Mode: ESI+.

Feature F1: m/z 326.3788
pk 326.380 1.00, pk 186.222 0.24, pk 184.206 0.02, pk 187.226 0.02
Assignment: [M]+ of C22H48N: Didecyl-dimethylammonium, CCCCCCCCCC[N+](C)(C)CCCCCCCCCC, or an isomer much like it. Likely class: Organonitrogen compounds. RT = 8.2 min.
Fragment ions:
  184.206 = C12H26N+
  186.222 = C12H28N+
  326.380 = C22H48N+ (precursor)
Candidates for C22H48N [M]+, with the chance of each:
  0.96 Didecyl-dimethylammonium, CCCCCCCCCC[N+](C)(C)CCCCCCCCCC
  0.04 something else

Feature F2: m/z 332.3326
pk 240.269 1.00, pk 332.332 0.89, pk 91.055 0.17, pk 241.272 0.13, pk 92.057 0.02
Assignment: [M]+ of C23H42N: Benzyl-dimethyl-tetradecylammonium, CCCCCCCCCCCCCC[N+](C)(C)Cc1ccccc1, or an isomer much like it. Likely class: Benzene and substituted derivatives. RT = 7.9 min.
Fragment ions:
  91.055 = C7H7+
  240.269 = C16H34N+
  332.332 = C23H42N+ (precursor)
Candidates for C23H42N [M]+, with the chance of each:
  0.97 Benzyl-dimethyl-tetradecylammonium, CCCCCCCCCCCCCC[N+](C)(C)Cc1ccccc1
  0.03 something else

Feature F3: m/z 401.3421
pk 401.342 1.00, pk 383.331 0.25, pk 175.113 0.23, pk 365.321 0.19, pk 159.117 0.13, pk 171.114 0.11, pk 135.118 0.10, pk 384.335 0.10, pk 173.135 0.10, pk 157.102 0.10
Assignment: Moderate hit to 7-Oxocholesterol, CC(C)CCCC(C)C1CCC2C3C(=O)C=C4CC(O)CCC4(C)C3CCC12C; C27H44O2 as [M+H]+. The formula is firmer than the structure. Compound class: Lipids and lipid-like molecules / Steroids and steroid derivatives. RT = 10.7 min.
Fragment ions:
  135.118 = C10H15+
  157.102 = C12H13+
  159.117 = C12H15+
  175.113 = C12H15O+
  365.321 = C27H41+
  383.331 = C27H43O+
  401.342 = C27H45O2+ (precursor)

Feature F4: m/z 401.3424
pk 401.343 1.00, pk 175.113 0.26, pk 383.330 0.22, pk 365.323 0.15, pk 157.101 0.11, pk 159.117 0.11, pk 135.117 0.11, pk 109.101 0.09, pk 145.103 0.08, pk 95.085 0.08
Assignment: Level 3: C27H44O2 | [M+H]+ | 7-Oxocholesterol or isomer | CC(C)CCCC(C)C1CCC2C3C(=O)C=C4CC(O)CCC4(C)C3CCC12C. Belongs to Lipids and lipid-like molecules > Steroids and steroid derivatives. RT = 10.7 min.
Fragment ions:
  95.085 = C7H11+
  109.101 = C8H13+
  135.117 = C10H15+
  145.103 = C11H13+
  157.101 = C12H13+
  159.117 = C12H15+
  175.113 = C12H15O+
  365.323 = C27H41+
  383.330 = C27H43O+
  401.343 = C27H45O2+ (precursor)

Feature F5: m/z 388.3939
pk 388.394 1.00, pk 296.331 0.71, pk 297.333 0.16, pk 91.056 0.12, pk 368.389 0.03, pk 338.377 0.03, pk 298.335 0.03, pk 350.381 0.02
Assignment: [M]+ of C27H50N: N-Benzyldimethylstearyl ammonium, CCCCCCCCCCCCCCCCCC[N+](C)(C)Cc1ccccc1, or an isomer much like it. Likely class: Benzene and substituted derivatives. RT = 9.2 min.
Fragment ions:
  91.056 = C7H7+
  296.331 = C20H42N+
  388.394 = C27H50N+ (precursor)
Candidates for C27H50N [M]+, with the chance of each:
  0.93 N-Benzyldimethylstearyl ammonium, CCCCCCCCCCCCCCCCCC[N+](C)(C)Cc1ccccc1
  0.07 something else

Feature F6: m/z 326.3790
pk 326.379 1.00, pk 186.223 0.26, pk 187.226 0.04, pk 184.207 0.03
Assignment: [M]+ of C22H48N: Didecyl-dimethylammonium, CCCCCCCCCC[N+](C)(C)CCCCCCCCCC, or an isomer much like it. Likely class: Organonitrogen compounds. RT = 8.3 min.
Fragment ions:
  184.207 = C12H26N+
  186.223 = C12H28N+
  326.379 = C22H48N+ (precursor)
Candidates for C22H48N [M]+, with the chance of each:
  0.96 Didecyl-dimethylammonium, CCCCCCCCCC[N+](C)(C)CCCCCCCCCC
  0.04 something else

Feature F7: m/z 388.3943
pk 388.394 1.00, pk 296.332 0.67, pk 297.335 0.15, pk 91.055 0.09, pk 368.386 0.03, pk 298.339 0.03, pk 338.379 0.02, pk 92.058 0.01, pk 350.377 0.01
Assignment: [M]+ of C27H50N: N-Benzyldimethylstearyl ammonium, CCCCCCCCCCCCCCCCCC[N+](C)(C)Cc1ccccc1, or an isomer much like it. Likely class: Benzene and substituted derivatives. RT = 9.2 min.
Fragment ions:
  91.055 = C7H7+
  296.332 = C20H42N+
  388.394 = C27H50N+ (precursor)
Candidates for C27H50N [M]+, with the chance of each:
  0.92 N-Benzyldimethylstearyl ammonium, CCCCCCCCCCCCCCCCCC[N+](C)(C)Cc1ccccc1
  0.08 something else

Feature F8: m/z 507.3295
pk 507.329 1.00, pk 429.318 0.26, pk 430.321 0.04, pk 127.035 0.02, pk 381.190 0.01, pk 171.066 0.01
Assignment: Best formula C28H41F3N4O as [M+H]+; not identified further. RT = 8.2 min.
Fragment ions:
  381.190 = C19H24F3N4O+
  507.329 = C28H42F3N4O+ (precursor)

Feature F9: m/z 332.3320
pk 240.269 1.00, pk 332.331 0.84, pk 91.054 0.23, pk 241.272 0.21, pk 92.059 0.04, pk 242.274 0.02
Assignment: [M]+ of C23H42N: Benzyl-dimethyl-tetradecylammonium, CCCCCCCCCCCCCC[N+](C)(C)Cc1ccccc1, or an isomer much like it. Likely class: Benzene and substituted derivatives. RT = 7.9 min.
Fragment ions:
  91.054 = C7H7+
  240.269 = C16H34N+
  332.331 = C23H42N+ (precursor)
Candidates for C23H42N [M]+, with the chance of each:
  0.97 Benzyl-dimethyl-tetradecylammonium, CCCCCCCCCCCCCC[N+](C)(C)Cc1ccccc1
  0.03 something else

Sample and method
Study organism: Homo sapiens
Instrument: maXis
Health: asthma
Material: child mattress dust
Data set: Mattress Dust
